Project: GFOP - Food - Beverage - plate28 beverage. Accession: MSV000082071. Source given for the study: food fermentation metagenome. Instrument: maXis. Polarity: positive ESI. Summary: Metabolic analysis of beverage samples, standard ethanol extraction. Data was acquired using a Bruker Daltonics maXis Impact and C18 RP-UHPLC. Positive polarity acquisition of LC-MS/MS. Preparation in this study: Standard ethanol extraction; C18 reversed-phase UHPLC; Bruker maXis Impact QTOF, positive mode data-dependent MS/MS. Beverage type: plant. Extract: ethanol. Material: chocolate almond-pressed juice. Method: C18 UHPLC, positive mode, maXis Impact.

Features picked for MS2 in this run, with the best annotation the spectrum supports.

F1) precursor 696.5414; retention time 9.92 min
262.254=100 <C18H32N+>; 516.478=20 <C34H62NO2+>; 263.257=20; 250.255=13 <C17H32N+>; 280.263=11 <C18H34NO+>; 696.540=8 <C40H74NO8+ (precursor)>; 518.493=7 <C34H64NO2+>; 517.482=7; 534.490=6 <C34H64NO3+>; 597.488=5 <C39H65O4+>
-> Likely formula C40H73NO8 ([M+H]+, ion C40H74NO8+). Likely class: Sphingolipids. Confidence 0.99.

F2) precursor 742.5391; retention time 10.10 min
601.521=100 <C39H69O4+>; 602.524=45; 260.238=24 <C18H30N+>; 603.528=11; 262.255=8; 560.505=7 <C36H66NO3+>; 308.294=7 <C20H38NO+>; 265.253=6 <C18H33O+>; 304.263=5; 263.236=4
-> Lipid: PE 36:3 (C41H76NO8P, [M+H]+).

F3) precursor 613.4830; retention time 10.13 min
613.483=100 <C39H65O5+ (precursor)>; 335.259=32 <C21H35O3+>; 261.223=24 <C18H29O+>; 109.101=14 <C8H13+>; 595.470=14; 337.279=14; 259.207=13 <C18H27O+>; 133.101=11 <C10H13+>; 159.118=11 <C12H15+>; 336.260=10
-> Likely formula C39H64O5 ([M+H]+, ion C39H65O5+). Likely class: Glycerolipids. Confidence 0.93.

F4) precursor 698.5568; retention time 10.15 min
262.254=100 <C18H32N+>; 263.257=20; 280.264=17 <C18H34NO+>; 518.495=15 <C34H64NO2+>; 680.548=8 <C40H74NO7+>; 599.505=7 <C39H67O4+>; 519.497=6; 500.482=6; 250.255=6; 600.506=4
-> Likely formula C40H75NO8 ([M+H]+, ion C40H76NO8+). Likely class: Sphingolipids. Confidence 0.99.

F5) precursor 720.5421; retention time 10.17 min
720.544=100 <C40H75NNaO8+ (precursor)>; 381.263=16 <C20H38NaO5+>; 437.289=8 <C23H42NaO6+>; 621.487=8; 599.503=8; 622.486=4; 382.267=3; 576.507=3; 600.507=3; 438.291=3
-> Lipid HexCer 34:2;O2 (C40H75NO8, [M+Na]+); chains and positions are not fixed. This ion alone may not settle the call. Confidence 0.90.

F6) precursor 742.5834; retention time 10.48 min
262.254=100 <C18H32N+>; 544.510=21 <C36H66NO2+>; 263.257=20; 280.265=14 <C18H34NO+>; 562.521=14 <C36H68NO3+>; 250.253=12 <C17H32N+>; 545.513=8; 563.524=6; 724.574=6 <C42H78NO8+>; 300.290=5 <C18H38NO2+>
-> Likely formula C42H79NO9 ([M+H]+, ion C42H80NO9+). Likely class: Sphingolipids. Confidence 1.00.

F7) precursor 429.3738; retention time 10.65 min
165.092=100 <C10H13O2+>; 177.091=20 <C11H13O2+>; 191.107=18 <C12H15O2+>; 205.123=18 <C13H17O2+>; 429.374=17 <C29H49O2+ (precursor)>; 163.112=17 <C11H15O+>; 149.097=13 <C10H13O+>; 166.095=11; 219.138=10 <C14H19O2+>; 175.113=6 <C12H15O+>
-> Ion formula C29H49O2+; adduct and structure open. Likely class: Prenol lipids. Confidence 0.98.

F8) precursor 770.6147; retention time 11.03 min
262.254=100 <C18H32N+>; 572.541=26 <C38H70NO2+>; 263.257=21; 590.553=19 <C38H72NO3+>; 573.546=13; 280.265=12 <C18H34NO+>; 591.557=11; 250.253=10 <C17H32N+>; 752.605=10 <C44H82NO8+>; 574.553=7
-> Lipid HexCer 38:2;O3 (C44H83NO9, [M+H]+); chains and positions are not fixed. Confidence 0.99.

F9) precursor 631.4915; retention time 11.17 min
631.492=100 <C37H68NaO6+ (precursor)>; 319.225=16 <C18H32NaO3+>; 375.252=10 <C21H36NaO4+>; 339.292=6 <C21H39O3+>; 313.275=6 <C19H37O3+>; 629.558=4; 376.256=3; 320.232=3; 353.271=2 <C21H37O4+>; 617.518=2
-> Likely formula C37H68O6 ([M+Na]+, ion C37H68NaO6+). Likely class: Glycerolipids. Confidence 0.98.

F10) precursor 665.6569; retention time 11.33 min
647.647=100 <C42H83N2O2+>; 383.401=98 <C24H51N2O+>; 381.385=93 <C24H49N2O+>; 648.649=46; 384.402=26; 364.358=24 <C24H46NO+>; 311.296=20 <C20H39O2+>; 382.389=19; 366.374=17 <C24H48NO+>; 100.113=16 <C6H14N+>
-> Likely formula C42H84N2O3 ([M+H]+, ion C42H85N2O3+). Likely class: Fatty Acyls. Confidence 0.99.
Candidates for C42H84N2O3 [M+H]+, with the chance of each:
  CCCCCCCCCCCCCCCCCC(=O)NCCCCCCNC(=O)CCCCCCCCCCC(O)CCCCCC (in silico) 19%
  none of these 81%

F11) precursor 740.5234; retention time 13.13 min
599.504=100 <C39H67O4+>; 600.507=44; 601.512=10; 263.237=8 <C18H31O+>; 337.275=6 <C21H37O3+>; 306.281=5 <C20H36NO+>; 95.087=2; 123.117=2; 137.133=2; 109.101=2
-> [M+H]+ of PE 36:4, C41H74NO8P (rule-based lipid annotation). Sum composition; the individual chains are not resolved.

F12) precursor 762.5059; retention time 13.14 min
164.009=100 <C2H8NNaO4P+>; 762.505=98 <C41H74NNaO8P+ (precursor)>; 621.486=80 <C39H66NaO4+>; 599.503=47; 719.462=46 <C39H69NaO8P+>; 622.489=39; 120.967=36; 600.507=21; 720.469=19; 439.227=15 <C23H36O6P+>
-> Likely formula C41H74NO8P ([M+Na]+, ion C41H74NNaO8P+). Likely class: Glycerophospholipids. Confidence 0.95.
